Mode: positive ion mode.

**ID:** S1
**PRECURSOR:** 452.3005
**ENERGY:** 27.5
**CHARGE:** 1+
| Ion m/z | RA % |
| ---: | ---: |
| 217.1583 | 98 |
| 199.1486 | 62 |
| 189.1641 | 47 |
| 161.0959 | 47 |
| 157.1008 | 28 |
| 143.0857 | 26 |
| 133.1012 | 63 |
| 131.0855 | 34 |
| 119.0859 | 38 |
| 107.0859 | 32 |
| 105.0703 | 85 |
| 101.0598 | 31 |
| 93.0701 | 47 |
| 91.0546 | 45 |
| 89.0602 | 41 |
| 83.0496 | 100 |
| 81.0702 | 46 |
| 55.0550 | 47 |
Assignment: C25H42NO6+; most likely C25H38O6 as [M+NH4]+. No structure assigned.
Annotated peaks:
- 55.0550: C4H7+
- 81.0702: C6H9+
- 83.0496: C5H7O+
- 91.0546: C7H7+
- 93.0701: C7H9+
- 101.0598: C5H9O2+
- 105.0703: C8H9+
- 107.0859: C8H11+
- 119.0859: C9H11+
- 131.0855: C10H11+
- 133.1012: C10H13+
- 143.0857: C11H11+
- 157.1008: C12H13+
- 161.0959: C11H13O+
- 189.1641: C14H21+
- 199.1486: C15H19+
- 217.1583: C15H21O+
Structure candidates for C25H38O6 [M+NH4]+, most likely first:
- CC=C(C)C(=O)OC1CC2(C)OC2C(OC(=O)C(C)=CC)C2(C)CCC(O)(C(C)C)C12 (in silico), p=0.07
- CC=C(C)C(=O)OC1CC(C)=CC(OC(=O)C(C)=CC)C2(C)C(O)CC(O)(C(C)C)C12, p=0.06
- none of these, p=0.87

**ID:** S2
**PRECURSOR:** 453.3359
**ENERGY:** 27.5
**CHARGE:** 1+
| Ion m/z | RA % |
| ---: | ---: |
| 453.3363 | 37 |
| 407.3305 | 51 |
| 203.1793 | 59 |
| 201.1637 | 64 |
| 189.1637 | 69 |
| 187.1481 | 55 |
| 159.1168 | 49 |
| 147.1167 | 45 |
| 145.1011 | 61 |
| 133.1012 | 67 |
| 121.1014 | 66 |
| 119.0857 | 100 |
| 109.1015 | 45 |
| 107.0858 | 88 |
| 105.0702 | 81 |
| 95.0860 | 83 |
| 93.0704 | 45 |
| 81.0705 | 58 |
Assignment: Ion formula C30H45O3+; adduct and structure open. Class: Prenol lipids.
Annotated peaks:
- 81.0705: C6H9+
- 93.0704: C7H9+
- 95.0860: C7H11+
- 105.0702: C8H9+
- 107.0858: C8H11+
- 109.1015: C8H13+
- 119.0857: C9H11+
- 121.1014: C9H13+
- 133.1012: C10H13+
- 145.1011: C11H13+
- 147.1167: C11H15+
- 159.1168: C12H15+
- 187.1481: C14H19+
- 189.1637: C14H21+
- 201.1637: C15H21+
- 203.1793: C15H23+
- 407.3305: C29H43O+ loss of CH2O2
- 453.3363: C30H45O3+ (precursor)

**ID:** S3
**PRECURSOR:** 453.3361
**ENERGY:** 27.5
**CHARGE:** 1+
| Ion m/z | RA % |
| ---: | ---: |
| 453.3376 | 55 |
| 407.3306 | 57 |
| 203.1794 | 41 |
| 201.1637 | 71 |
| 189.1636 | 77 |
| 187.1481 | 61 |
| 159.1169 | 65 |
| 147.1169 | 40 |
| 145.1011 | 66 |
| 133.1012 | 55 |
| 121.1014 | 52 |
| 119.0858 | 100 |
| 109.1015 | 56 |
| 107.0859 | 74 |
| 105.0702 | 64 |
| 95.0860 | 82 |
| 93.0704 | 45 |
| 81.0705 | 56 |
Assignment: Ion formula C30H45O3+; adduct and structure open. Class: Prenol lipids.
Annotated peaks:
- 81.0705: C6H9+
- 93.0704: C7H9+
- 95.0860: C7H11+
- 105.0702: C8H9+
- 107.0859: C8H11+
- 109.1015: C8H13+
- 119.0858: C9H11+
- 121.1014: C9H13+
- 133.1012: C10H13+
- 145.1011: C11H13+
- 147.1169: C11H15+
- 159.1169: C12H15+
- 187.1481: C14H19+
- 189.1636: C14H21+
- 201.1637: C15H21+
- 203.1794: C15H23+
- 407.3306: C29H43O+ loss of CH2O2
- 453.3376: C30H45O3+ (precursor)

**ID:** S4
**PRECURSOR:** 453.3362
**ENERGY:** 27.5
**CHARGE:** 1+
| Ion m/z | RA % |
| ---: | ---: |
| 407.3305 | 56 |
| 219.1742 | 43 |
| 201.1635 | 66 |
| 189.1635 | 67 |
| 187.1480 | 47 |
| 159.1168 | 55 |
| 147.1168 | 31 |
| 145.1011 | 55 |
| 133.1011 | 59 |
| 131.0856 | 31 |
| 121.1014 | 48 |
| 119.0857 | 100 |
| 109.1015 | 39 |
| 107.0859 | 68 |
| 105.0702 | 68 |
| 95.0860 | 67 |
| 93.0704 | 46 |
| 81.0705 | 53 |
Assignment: Ion formula C30H45O3+; adduct and structure open. Class: Prenol lipids.
Annotated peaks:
- 81.0705: C6H9+
- 93.0704: C7H9+
- 95.0860: C7H11+
- 105.0702: C8H9+
- 107.0859: C8H11+
- 109.1015: C8H13+
- 119.0857: C9H11+
- 121.1014: C9H13+
- 131.0856: C10H11+
- 133.1011: C10H13+
- 145.1011: C11H13+
- 147.1168: C11H15+
- 159.1168: C12H15+
- 187.1480: C14H19+
- 189.1635: C14H21+
- 201.1635: C15H21+
- 219.1742: C15H23O+
- 407.3305: C29H43O+ loss of CH2O2

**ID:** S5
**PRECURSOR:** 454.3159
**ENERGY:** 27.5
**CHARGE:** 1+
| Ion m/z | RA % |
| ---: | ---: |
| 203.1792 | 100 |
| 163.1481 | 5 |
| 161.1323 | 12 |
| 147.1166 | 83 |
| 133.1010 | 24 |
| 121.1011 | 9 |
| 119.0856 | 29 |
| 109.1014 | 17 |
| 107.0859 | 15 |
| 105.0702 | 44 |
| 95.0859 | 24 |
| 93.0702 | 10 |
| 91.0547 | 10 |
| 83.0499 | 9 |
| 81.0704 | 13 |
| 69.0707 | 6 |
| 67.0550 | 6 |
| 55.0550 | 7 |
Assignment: C25H44NO6+; most likely C25H40O6 as [M+NH4]+. No structure assigned.
Annotated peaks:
- 55.0550: C4H7+
- 67.0550: C5H7+
- 69.0707: C5H9+
- 81.0704: C6H9+
- 83.0499: C5H7O+
- 91.0547: C7H7+
- 93.0702: C7H9+
- 95.0859: C7H11+
- 105.0702: C8H9+
- 107.0859: C8H11+
- 109.1014: C8H13+
- 119.0856: C9H11+
- 121.1011: C9H13+
- 133.1010: C10H13+
- 147.1166: C11H15+
- 161.1323: C12H17+
- 163.1481: C12H19+
- 203.1792: C15H23+

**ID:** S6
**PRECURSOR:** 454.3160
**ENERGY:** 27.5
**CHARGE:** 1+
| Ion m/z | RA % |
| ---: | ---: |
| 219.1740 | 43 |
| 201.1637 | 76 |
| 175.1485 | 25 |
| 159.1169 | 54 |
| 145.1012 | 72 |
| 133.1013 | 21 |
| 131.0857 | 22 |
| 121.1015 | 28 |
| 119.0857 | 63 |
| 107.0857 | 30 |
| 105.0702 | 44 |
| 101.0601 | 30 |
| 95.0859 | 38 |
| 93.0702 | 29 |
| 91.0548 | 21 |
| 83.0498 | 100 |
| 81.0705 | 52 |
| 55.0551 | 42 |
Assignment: C25H44NO6+; most likely C25H40O6 as [M+NH4]+. No structure assigned. Class: Prenol lipids.
Annotated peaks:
- 55.0551: C4H7+
- 81.0705: C6H9+
- 83.0498: C5H7O+
- 91.0548: C7H7+
- 93.0702: C7H9+
- 95.0859: C7H11+
- 101.0601: C5H9O2+
- 105.0702: C8H9+
- 107.0857: C8H11+
- 119.0857: C9H11+
- 121.1015: C9H13+
- 131.0857: C10H11+
- 133.1013: C10H13+
- 145.1012: C11H13+
- 159.1169: C12H15+
- 175.1485: C13H19+
- 201.1637: C15H21+
- 219.1740: C15H23O+

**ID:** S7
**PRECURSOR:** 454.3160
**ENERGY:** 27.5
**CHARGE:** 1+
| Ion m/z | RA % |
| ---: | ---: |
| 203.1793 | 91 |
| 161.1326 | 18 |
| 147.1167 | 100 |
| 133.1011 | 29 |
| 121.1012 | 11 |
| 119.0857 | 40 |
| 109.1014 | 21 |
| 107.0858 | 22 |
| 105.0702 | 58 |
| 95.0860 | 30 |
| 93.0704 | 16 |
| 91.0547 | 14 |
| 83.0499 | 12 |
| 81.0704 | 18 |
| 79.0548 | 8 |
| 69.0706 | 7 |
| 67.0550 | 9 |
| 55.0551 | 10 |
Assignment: C25H44NO6+; most likely C25H40O6 as [M+NH4]+. No structure assigned.
Annotated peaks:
- 55.0551: C4H7+
- 67.0550: C5H7+
- 69.0706: C5H9+
- 79.0548: C6H7+
- 81.0704: C6H9+
- 83.0499: C5H7O+
- 91.0547: C7H7+
- 93.0704: C7H9+
- 95.0860: C7H11+
- 105.0702: C8H9+
- 107.0858: C8H11+
- 109.1014: C8H13+
- 119.0857: C9H11+
- 121.1012: C9H13+
- 133.1011: C10H13+
- 147.1167: C11H15+
- 161.1326: C12H17+
- 203.1793: C15H23+

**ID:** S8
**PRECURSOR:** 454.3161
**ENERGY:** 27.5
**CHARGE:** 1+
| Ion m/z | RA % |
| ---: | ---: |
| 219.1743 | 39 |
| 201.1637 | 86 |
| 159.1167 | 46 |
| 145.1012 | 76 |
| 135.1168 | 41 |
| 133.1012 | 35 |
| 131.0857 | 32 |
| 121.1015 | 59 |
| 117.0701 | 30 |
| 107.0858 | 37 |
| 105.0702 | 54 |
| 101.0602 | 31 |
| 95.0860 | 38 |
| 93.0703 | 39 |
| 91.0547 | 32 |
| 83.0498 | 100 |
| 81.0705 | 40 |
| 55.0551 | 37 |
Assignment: C25H44NO6+; most likely C25H40O6 as [M+NH4]+. No structure assigned. Class: Prenol lipids.
Annotated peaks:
- 55.0551: C4H7+
- 81.0705: C6H9+
- 83.0498: C5H7O+
- 91.0547: C7H7+
- 93.0703: C7H9+
- 95.0860: C7H11+
- 101.0602: C5H9O2+
- 105.0702: C8H9+
- 107.0858: C8H11+
- 117.0701: C9H9+
- 121.1015: C9H13+
- 131.0857: C10H11+
- 133.1012: C10H13+
- 135.1168: C10H15+
- 145.1012: C11H13+
- 159.1167: C12H15+
- 201.1637: C15H21+
- 219.1743: C15H23O+

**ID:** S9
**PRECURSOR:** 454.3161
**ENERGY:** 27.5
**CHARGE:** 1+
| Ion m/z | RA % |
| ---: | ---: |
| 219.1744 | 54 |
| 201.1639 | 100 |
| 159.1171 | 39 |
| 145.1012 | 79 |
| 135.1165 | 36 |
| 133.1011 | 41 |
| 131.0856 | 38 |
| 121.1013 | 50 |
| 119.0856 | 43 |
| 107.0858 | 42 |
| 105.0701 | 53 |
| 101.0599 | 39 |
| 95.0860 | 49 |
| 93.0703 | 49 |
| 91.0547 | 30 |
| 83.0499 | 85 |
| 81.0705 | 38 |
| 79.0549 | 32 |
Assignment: C25H44NO6+; most likely C25H40O6 as [M+NH4]+. No structure assigned. Class: Prenol lipids.
Annotated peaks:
- 79.0549: C6H7+
- 81.0705: C6H9+
- 83.0499: C5H7O+
- 91.0547: C7H7+
- 93.0703: C7H9+
- 95.0860: C7H11+
- 101.0599: C5H9O2+
- 105.0701: C8H9+
- 107.0858: C8H11+
- 119.0856: C9H11+
- 121.1013: C9H13+
- 131.0856: C10H11+
- 133.1011: C10H13+
- 135.1165: C10H15+
- 145.1012: C11H13+
- 159.1171: C12H15+
- 201.1639: C15H21+
- 219.1744: C15H23O+

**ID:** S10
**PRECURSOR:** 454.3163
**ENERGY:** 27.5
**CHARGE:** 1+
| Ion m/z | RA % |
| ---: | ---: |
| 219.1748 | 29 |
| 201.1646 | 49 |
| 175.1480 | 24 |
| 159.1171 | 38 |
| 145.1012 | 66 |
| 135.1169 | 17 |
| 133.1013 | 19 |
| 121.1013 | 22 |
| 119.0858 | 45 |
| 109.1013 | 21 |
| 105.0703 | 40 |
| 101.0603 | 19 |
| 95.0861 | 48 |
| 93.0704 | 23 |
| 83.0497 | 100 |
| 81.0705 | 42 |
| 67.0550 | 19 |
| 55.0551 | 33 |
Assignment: C25H44NO6+; most likely C25H40O6 as [M+NH4]+. No structure assigned. Class: Prenol lipids.
Annotated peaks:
- 55.0551: C4H7+
- 67.0550: C5H7+
- 81.0705: C6H9+
- 83.0497: C5H7O+
- 93.0704: C7H9+
- 95.0861: C7H11+
- 101.0603: C5H9O2+
- 105.0703: C8H9+
- 109.1013: C8H13+
- 119.0858: C9H11+
- 121.1013: C9H13+
- 133.1013: C10H13+
- 135.1169: C10H15+
- 145.1012: C11H13+
- 159.1171: C12H15+
- 175.1480: C13H19+
- 201.1646: C15H21+
- 219.1748: C15H23O+

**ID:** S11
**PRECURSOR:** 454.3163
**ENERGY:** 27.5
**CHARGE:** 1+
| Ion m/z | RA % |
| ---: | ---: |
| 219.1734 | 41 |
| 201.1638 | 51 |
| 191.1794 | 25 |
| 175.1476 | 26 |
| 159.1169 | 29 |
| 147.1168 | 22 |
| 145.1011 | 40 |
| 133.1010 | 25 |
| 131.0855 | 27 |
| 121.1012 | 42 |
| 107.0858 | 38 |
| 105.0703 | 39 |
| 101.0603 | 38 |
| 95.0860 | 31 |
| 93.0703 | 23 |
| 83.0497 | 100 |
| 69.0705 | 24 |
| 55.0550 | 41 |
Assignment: C25H44NO6+; most likely C25H40O6 as [M+NH4]+. No structure assigned. Class: Prenol lipids.
Annotated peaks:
- 55.0550: C4H7+
- 69.0705: C5H9+
- 83.0497: C5H7O+
- 93.0703: C7H9+
- 95.0860: C7H11+
- 101.0603: C5H9O2+
- 105.0703: C8H9+
- 107.0858: C8H11+
- 121.1012: C9H13+
- 131.0855: C10H11+
- 133.1010: C10H13+
- 145.1011: C11H13+
- 147.1168: C11H15+
- 159.1169: C12H15+
- 175.1476: C13H19+
- 191.1794: C14H23+
- 201.1638: C15H21+

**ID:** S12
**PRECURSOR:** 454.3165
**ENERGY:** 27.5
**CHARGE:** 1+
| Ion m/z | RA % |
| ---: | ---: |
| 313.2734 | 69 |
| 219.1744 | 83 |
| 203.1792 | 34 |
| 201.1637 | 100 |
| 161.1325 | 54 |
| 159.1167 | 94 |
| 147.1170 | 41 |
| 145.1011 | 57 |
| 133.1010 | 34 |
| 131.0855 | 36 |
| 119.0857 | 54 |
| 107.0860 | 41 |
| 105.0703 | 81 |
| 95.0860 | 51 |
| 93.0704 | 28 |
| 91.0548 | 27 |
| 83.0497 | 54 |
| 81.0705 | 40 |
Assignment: Ion formula C25H44NO6+; adduct and structure open. Class: Prenol lipids.
Annotated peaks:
- 81.0705: C6H9+
- 83.0497: C5H7O+
- 91.0548: C7H7+
- 93.0704: C7H9+
- 95.0860: C7H11+
- 105.0703: C8H9+
- 107.0860: C8H11+
- 119.0857: C9H11+
- 131.0855: C10H11+
- 133.1010: C10H13+
- 145.1011: C11H13+
- 147.1170: C11H15+
- 159.1167: C12H15+
- 161.1325: C12H17+
- 201.1637: C15H21+
- 203.1792: C15H23+
- 219.1744: C15H23O+
- 313.2734: C19H37O3+

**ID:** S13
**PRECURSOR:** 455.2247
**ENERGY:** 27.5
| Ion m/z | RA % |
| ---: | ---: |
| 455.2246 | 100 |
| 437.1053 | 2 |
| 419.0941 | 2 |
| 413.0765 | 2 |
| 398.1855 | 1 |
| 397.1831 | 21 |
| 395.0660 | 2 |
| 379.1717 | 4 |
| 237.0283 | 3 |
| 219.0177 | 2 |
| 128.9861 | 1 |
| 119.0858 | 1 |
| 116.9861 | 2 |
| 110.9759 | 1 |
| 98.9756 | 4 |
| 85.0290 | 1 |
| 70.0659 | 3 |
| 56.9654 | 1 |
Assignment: Unknown.

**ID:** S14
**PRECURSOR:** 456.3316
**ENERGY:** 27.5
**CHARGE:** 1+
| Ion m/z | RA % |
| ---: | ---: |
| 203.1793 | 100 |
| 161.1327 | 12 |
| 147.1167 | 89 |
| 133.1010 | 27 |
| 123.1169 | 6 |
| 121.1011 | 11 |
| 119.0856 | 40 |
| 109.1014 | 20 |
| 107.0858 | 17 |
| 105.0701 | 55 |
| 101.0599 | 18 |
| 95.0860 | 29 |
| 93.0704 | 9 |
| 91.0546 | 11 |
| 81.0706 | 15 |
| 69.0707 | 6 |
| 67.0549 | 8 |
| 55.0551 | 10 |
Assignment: C25H46NO6+; most likely C25H42O6 as [M+NH4]+. No structure assigned. Class: Prenol lipids.
Annotated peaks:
- 55.0551: C4H7+
- 67.0549: C5H7+
- 69.0707: C5H9+
- 81.0706: C6H9+
- 91.0546: C7H7+
- 93.0704: C7H9+
- 95.0860: C7H11+
- 101.0599: C5H9O2+
- 105.0701: C8H9+
- 107.0858: C8H11+
- 109.1014: C8H13+
- 119.0856: C9H11+
- 121.1011: C9H13+
- 123.1169: C9H15+
- 133.1010: C10H13+
- 147.1167: C11H15+
- 161.1327: C12H17+
- 203.1793: C15H23+

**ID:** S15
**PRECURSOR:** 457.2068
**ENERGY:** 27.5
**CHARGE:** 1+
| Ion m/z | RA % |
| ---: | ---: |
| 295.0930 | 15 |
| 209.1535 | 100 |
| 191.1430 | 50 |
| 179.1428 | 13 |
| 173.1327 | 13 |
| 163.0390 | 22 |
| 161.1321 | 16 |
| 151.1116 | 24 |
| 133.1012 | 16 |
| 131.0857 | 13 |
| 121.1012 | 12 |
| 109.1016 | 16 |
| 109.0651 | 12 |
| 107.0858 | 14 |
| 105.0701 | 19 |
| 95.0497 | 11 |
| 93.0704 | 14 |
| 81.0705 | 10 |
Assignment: C22H33O10+; most likely C22H32O10 as [M+H]+. No structure assigned.
Annotated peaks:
- 81.0705: C6H9+
- 93.0704: C7H9+
- 95.0497: C6H7O+
- 105.0701: C8H9+
- 107.0858: C8H11+
- 109.0651: C7H9O+
- 109.1016: C8H13+
- 121.1012: C9H13+
- 131.0857: C10H11+
- 133.1012: C10H13+
- 151.1116: C10H15O+
- 161.1321: C12H17+
- 163.0390: C9H7O3+
- 173.1327: C13H17+
- 179.1428: C12H19O+
- 191.1430: C13H19O+
- 209.1535: C13H21O2+
Structure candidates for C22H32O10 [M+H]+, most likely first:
- CC1=CC(=O)CC(C)(C)C1C=CC(C)OC1OC(COC(=O)CC(=O)O)C(O)C(O)C1O (in silico), p=0.14
- none of these, p=0.86

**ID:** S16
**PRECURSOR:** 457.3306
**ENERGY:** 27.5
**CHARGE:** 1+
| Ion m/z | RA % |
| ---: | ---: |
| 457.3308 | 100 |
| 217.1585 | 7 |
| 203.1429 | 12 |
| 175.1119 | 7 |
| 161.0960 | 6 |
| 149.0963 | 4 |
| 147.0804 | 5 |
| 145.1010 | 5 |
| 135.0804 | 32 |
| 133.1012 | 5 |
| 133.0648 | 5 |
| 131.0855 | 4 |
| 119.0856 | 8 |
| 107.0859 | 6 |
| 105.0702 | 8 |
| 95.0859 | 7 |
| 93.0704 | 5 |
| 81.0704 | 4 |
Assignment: C29H45O4+; most likely C29H44O4 as [M+H]+. No structure assigned.
Annotated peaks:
- 81.0704: C6H9+
- 93.0704: C7H9+
- 95.0859: C7H11+
- 105.0702: C8H9+
- 107.0859: C8H11+
- 119.0856: C9H11+
- 131.0855: C10H11+
- 133.0648: C9H9O+
- 133.1012: C10H13+
- 135.0804: C9H11O+
- 145.1010: C11H13+
- 147.0804: C10H11O+
- 149.0963: C10H13O+
- 161.0960: C11H13O+
- 175.1119: C12H15O+
- 203.1429: C14H19O+
- 217.1585: C15H21O+
- 457.3308: C29H45O4+ (precursor)
Structure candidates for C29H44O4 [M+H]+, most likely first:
- CC1(C)CCC2=C(C1)C1=CCC3C4(C)CC(O)C(O)C(C)(CO)C4CCC3(C)C1(C)CC2=O, p=0.32
- C=C(C)C1CC(O)C2(CO)CCC3(C)C(CCC4C5=CC(=O)C(O)C(C)(C)C5CCC43C)C12, p=0.04
- none of these, p=0.64

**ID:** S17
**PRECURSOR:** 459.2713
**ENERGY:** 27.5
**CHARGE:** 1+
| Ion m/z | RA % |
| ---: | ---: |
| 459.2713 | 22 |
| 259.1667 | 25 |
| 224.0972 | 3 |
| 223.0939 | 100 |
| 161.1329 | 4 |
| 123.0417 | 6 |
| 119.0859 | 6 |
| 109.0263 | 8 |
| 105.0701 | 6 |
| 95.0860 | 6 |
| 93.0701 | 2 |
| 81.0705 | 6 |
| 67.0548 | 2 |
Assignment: C25H40NaO6+; most likely C25H40O6 as [M+Na]+. No structure assigned.
Annotated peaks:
- 81.0705: C6H9+
- 95.0860: C7H11+
- 105.0701: C8H9+
- 109.0263: C4H6NaO2+
- 119.0859: C9H11+
- 123.0417: C5H8NaO2+
- 223.0939: C10H16NaO4+
- 259.1667: C15H24NaO2+
- 459.2713: C25H40NaO6+ (precursor)

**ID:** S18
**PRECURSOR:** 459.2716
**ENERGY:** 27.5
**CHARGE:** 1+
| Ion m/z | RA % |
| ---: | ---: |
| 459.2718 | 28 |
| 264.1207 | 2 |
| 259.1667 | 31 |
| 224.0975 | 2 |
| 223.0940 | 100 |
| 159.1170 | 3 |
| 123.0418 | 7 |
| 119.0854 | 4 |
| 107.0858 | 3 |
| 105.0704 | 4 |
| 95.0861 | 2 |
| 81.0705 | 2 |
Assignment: C25H40NaO6+; most likely C25H40O6 as [M+Na]+. No structure assigned.
Annotated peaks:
- 119.0854: C9H11+
- 123.0418: C5H8NaO2+
- 223.0940: C10H16NaO4+
- 259.1667: C15H24NaO2+
- 459.2718: C25H40NaO6+ (precursor)

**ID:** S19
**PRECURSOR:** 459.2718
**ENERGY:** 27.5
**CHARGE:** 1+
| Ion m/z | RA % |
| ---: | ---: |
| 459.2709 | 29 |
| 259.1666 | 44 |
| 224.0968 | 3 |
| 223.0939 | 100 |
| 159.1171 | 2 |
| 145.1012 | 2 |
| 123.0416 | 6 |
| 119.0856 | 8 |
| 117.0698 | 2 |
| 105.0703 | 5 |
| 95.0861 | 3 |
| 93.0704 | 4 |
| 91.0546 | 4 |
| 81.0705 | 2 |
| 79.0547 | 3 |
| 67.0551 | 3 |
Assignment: C25H40NaO6+; most likely C25H40O6 as [M+Na]+. No structure assigned.
Annotated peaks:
- 93.0704: C7H9+
- 105.0703: C8H9+
- 119.0856: C9H11+
- 123.0416: C5H8NaO2+
- 223.0939: C10H16NaO4+
- 259.1666: C15H24NaO2+
- 459.2709: C25H40NaO6+ (precursor)

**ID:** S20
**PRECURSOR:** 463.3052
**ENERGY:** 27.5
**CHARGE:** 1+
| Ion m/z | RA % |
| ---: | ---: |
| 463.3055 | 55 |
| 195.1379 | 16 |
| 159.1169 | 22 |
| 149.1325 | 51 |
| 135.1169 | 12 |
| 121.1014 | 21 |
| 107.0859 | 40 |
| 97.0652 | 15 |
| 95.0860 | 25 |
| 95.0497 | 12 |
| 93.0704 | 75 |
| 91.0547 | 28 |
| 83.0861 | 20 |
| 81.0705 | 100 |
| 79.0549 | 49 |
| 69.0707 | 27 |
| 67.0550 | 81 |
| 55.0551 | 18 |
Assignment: Ion formula C27H43O6+; adduct and structure open.
Annotated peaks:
- 55.0551: C4H7+
- 67.0550: C5H7+
- 69.0707: C5H9+
- 79.0549: C6H7+
- 81.0705: C6H9+
- 83.0861: C6H11+
- 91.0547: C7H7+
- 93.0704: C7H9+
- 95.0497: C6H7O+
- 95.0860: C7H11+
- 97.0652: C6H9O+
- 107.0859: C8H11+
- 121.1014: C9H13+
- 135.1169: C10H15+
- 149.1325: C11H17+
- 159.1169: C12H15+
- 195.1379: C12H19O2+
- 463.3055: C27H43O6+ (precursor)

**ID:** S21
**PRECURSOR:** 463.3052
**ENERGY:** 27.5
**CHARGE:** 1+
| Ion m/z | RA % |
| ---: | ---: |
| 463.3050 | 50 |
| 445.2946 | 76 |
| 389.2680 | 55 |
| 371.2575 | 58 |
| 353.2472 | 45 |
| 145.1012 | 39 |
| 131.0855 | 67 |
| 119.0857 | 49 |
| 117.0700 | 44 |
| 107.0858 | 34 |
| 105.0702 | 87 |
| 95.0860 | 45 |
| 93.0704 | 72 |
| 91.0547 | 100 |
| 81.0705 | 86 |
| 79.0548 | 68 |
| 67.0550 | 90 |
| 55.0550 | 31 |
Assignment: Ion formula C27H43O6+; adduct and structure open.
Annotated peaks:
- 55.0550: C4H7+
- 67.0550: C5H7+
- 79.0548: C6H7+
- 81.0705: C6H9+
- 91.0547: C7H7+
- 93.0704: C7H9+
- 95.0860: C7H11+
- 105.0702: C8H9+
- 107.0858: C8H11+
- 117.0700: C9H9+
- 119.0857: C9H11+
- 131.0855: C10H11+
- 145.1012: C11H13+
- 353.2472: C24H33O2+
- 371.2575: C24H35O3+ loss of C3H8O3
- 389.2680: C24H37O4+ loss of C3H6O2
- 445.2946: C27H41O5+ loss of H2O
- 463.3050: C27H43O6+ (precursor)

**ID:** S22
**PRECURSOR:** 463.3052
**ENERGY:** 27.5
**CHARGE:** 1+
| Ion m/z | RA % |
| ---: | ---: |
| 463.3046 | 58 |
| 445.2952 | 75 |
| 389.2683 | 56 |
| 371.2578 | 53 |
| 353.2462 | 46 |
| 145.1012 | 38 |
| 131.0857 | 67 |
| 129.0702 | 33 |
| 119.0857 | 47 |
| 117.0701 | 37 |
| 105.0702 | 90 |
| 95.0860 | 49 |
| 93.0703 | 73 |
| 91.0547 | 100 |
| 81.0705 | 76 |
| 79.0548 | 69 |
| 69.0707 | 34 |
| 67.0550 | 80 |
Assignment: Ion formula C27H43O6+; adduct and structure open.
Annotated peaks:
- 67.0550: C5H7+
- 69.0707: C5H9+
- 79.0548: C6H7+
- 81.0705: C6H9+
- 91.0547: C7H7+
- 93.0703: C7H9+
- 95.0860: C7H11+
- 105.0702: C8H9+
- 117.0701: C9H9+
- 119.0857: C9H11+
- 129.0702: C10H9+
- 131.0857: C10H11+
- 145.1012: C11H13+
- 371.2578: C24H35O3+ loss of C3H8O3
- 389.2683: C24H37O4+ loss of C3H6O2
- 445.2952: C27H41O5+ loss of H2O
- 463.3046: C27H43O6+ (precursor)

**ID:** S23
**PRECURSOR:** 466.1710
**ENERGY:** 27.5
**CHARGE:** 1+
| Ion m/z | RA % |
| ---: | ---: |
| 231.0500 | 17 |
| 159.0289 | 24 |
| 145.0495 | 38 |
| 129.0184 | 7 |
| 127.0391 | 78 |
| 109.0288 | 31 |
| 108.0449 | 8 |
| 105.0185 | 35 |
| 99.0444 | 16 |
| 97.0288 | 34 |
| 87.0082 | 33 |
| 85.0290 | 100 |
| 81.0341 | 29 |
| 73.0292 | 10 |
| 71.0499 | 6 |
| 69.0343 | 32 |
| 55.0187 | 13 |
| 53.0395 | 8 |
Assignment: C22H28NO10+; most likely C22H24O10 as [M+NH4]+. No structure assigned.
Annotated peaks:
- 53.0395: C4H5+
- 55.0187: C3H3O+
- 69.0343: C4H5O+
- 71.0499: C4H7O+
- 73.0292: C3H5O2+
- 81.0341: C5H5O+
- 85.0290: C4H5O2+
- 87.0082: C3H3O3+
- 97.0288: C5H5O2+
- 99.0444: C5H7O2+
- 105.0185: C3H5O4+
- 109.0288: C6H5O2+
- 127.0391: C6H7O3+
- 129.0184: C5H5O4+
- 145.0495: C6H9O4+
- 159.0289: C6H7O5+
- 231.0500: C9H11O7+
Structure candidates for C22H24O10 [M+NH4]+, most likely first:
- O=C(O)CC(=O)OCC1OC(OCc2cccc(Oc3ccccc3)c2)C(O)C(O)C1O (in silico), p=0.12
- none of these, p=0.88

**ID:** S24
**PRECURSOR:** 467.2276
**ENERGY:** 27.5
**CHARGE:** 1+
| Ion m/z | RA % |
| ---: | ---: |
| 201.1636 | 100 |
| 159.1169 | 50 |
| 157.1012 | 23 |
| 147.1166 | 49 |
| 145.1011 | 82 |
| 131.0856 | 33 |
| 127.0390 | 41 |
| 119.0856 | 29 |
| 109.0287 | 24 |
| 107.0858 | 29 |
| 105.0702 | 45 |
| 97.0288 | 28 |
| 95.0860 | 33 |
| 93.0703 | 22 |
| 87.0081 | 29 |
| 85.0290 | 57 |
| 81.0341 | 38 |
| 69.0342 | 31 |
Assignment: Ion formula C24H35O9+; adduct and structure open.
Annotated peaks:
- 69.0342: C4H5O+
- 81.0341: C5H5O+
- 85.0290: C4H5O2+
- 87.0081: C3H3O3+
- 93.0703: C7H9+
- 95.0860: C7H11+
- 97.0288: C5H5O2+
- 105.0702: C8H9+
- 107.0858: C8H11+
- 109.0287: C6H5O2+
- 119.0856: C9H11+
- 127.0390: C6H7O3+
- 131.0856: C10H11+
- 145.1011: C11H13+
- 147.1166: C11H15+
- 157.1012: C12H13+
- 159.1169: C12H15+
- 201.1636: C15H21+

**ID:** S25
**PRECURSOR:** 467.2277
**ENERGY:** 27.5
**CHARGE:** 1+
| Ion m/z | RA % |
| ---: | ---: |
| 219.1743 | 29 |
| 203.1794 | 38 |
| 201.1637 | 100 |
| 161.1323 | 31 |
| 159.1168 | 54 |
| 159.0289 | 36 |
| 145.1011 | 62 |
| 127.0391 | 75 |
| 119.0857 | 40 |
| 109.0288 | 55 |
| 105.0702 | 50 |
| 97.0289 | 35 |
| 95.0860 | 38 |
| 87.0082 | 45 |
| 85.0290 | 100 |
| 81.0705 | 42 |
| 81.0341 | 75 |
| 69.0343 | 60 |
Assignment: Ion formula C24H35O9+; adduct and structure open.
Annotated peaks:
- 69.0343: C4H5O+
- 81.0341: C5H5O+
- 81.0705: C6H9+
- 85.0290: C4H5O2+
- 87.0082: C3H3O3+
- 95.0860: C7H11+
- 97.0289: C5H5O2+
- 105.0702: C8H9+
- 109.0288: C6H5O2+
- 119.0857: C9H11+
- 127.0391: C6H7O3+
- 145.1011: C11H13+
- 159.0289: C6H7O5+
- 159.1168: C12H15+
- 161.1323: C12H17+
- 201.1637: C15H21+
- 203.1794: C15H23+
- 219.1743: C15H23O+

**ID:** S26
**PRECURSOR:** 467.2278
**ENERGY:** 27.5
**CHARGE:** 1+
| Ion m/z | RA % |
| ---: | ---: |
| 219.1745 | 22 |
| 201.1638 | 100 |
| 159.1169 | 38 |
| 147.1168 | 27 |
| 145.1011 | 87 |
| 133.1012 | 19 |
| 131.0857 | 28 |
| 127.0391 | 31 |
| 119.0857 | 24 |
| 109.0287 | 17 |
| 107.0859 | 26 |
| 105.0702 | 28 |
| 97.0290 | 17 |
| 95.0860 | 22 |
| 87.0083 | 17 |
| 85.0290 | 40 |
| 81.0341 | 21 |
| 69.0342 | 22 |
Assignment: Ion formula C24H35O9+; adduct and structure open. Class: Prenol lipids.
Annotated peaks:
- 69.0342: C4H5O+
- 81.0341: C5H5O+
- 85.0290: C4H5O2+
- 87.0083: C3H3O3+
- 95.0860: C7H11+
- 97.0290: C5H5O2+
- 105.0702: C8H9+
- 107.0859: C8H11+
- 109.0287: C6H5O2+
- 119.0857: C9H11+
- 127.0391: C6H7O3+
- 131.0857: C10H11+
- 133.1012: C10H13+
- 145.1011: C11H13+
- 147.1168: C11H15+
- 159.1169: C12H15+
- 201.1638: C15H21+
- 219.1745: C15H23O+

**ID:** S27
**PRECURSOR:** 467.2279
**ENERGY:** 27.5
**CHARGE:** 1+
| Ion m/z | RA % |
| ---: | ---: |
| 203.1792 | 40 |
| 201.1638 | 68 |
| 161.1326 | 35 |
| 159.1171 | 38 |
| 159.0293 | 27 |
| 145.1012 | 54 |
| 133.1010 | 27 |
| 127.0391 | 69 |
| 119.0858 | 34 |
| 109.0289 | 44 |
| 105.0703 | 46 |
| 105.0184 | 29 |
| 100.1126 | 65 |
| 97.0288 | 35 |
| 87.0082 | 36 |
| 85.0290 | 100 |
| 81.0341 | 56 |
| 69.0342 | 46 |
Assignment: Ion formula C24H35O9+; adduct and structure open.
Annotated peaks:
- 69.0342: C4H5O+
- 81.0341: C5H5O+
- 85.0290: C4H5O2+
- 87.0082: C3H3O3+
- 97.0288: C5H5O2+
- 105.0184: C3H5O4+
- 105.0703: C8H9+
- 109.0289: C6H5O2+
- 119.0858: C9H11+
- 127.0391: C6H7O3+
- 133.1010: C10H13+
- 145.1012: C11H13+
- 159.0293: C6H7O5+
- 159.1171: C12H15+
- 161.1326: C12H17+
- 201.1638: C15H21+
- 203.1792: C15H23+

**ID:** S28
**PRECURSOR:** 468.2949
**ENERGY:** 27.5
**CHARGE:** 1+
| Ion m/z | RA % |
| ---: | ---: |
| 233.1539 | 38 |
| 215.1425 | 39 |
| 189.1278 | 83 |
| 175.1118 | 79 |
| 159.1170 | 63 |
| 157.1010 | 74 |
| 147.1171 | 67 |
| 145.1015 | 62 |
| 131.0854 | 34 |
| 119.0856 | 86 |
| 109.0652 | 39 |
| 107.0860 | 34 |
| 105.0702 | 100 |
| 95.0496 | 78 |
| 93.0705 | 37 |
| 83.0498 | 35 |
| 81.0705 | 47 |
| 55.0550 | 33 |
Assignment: C25H42NO7+; most likely C25H38O7 as [M+NH4]+. No structure assigned.
Annotated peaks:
- 55.0550: C4H7+
- 81.0705: C6H9+
- 83.0498: C5H7O+
- 93.0705: C7H9+
- 95.0496: C6H7O+
- 105.0702: C8H9+
- 107.0860: C8H11+
- 109.0652: C7H9O+
- 119.0856: C9H11+
- 131.0854: C10H11+
- 145.1015: C11H13+
- 147.1171: C11H15+
- 157.1010: C12H13+
- 159.1170: C12H15+
- 175.1118: C12H15O+
- 189.1278: C13H17O+
- 215.1425: C15H19O+
- 233.1539: C15H21O2+

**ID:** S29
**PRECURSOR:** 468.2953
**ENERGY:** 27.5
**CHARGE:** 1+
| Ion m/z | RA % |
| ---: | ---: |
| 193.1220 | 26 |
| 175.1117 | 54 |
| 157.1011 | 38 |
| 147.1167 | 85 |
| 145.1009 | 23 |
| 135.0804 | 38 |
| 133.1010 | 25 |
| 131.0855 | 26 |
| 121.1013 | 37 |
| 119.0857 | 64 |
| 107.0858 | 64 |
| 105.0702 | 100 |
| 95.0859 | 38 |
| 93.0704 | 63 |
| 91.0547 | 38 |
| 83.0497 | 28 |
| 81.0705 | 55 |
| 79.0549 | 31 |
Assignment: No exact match. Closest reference: [(2E,6Z,10Z)-7,11-bis(acetyloxymethyl)-3,15-dimethylhexadeca-2,6,10,14-tetraenyl] acetate, CC(=O)OCC=C(C)CCC=C(CCC=C(CCC=C(C)C)COC(C)=O)COC(C)=O ([M+NH4]+ 466.3163), shifted by +1.9793 (+O -CH2). 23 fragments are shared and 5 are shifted. Likely C25H38O7, observed as [M+NH4]+. Treat the relationship as a lead only.
Annotated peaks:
- 79.0549: C6H7+
- 81.0705: C6H9+
- 83.0497: C5H7O+
- 91.0547: C7H7+
- 93.0704: C7H9+
- 95.0859: C7H11+
- 105.0702: C8H9+
- 107.0858: C8H11+
- 119.0857: C9H11+
- 121.1013: C9H13+
- 131.0855: C10H11+
- 133.1010: C10H13+
- 135.0804: C9H11O+
- 145.1009: C11H13+
- 147.1167: C11H15+
- 157.1011: C12H13+
- 175.1117: C12H15O+
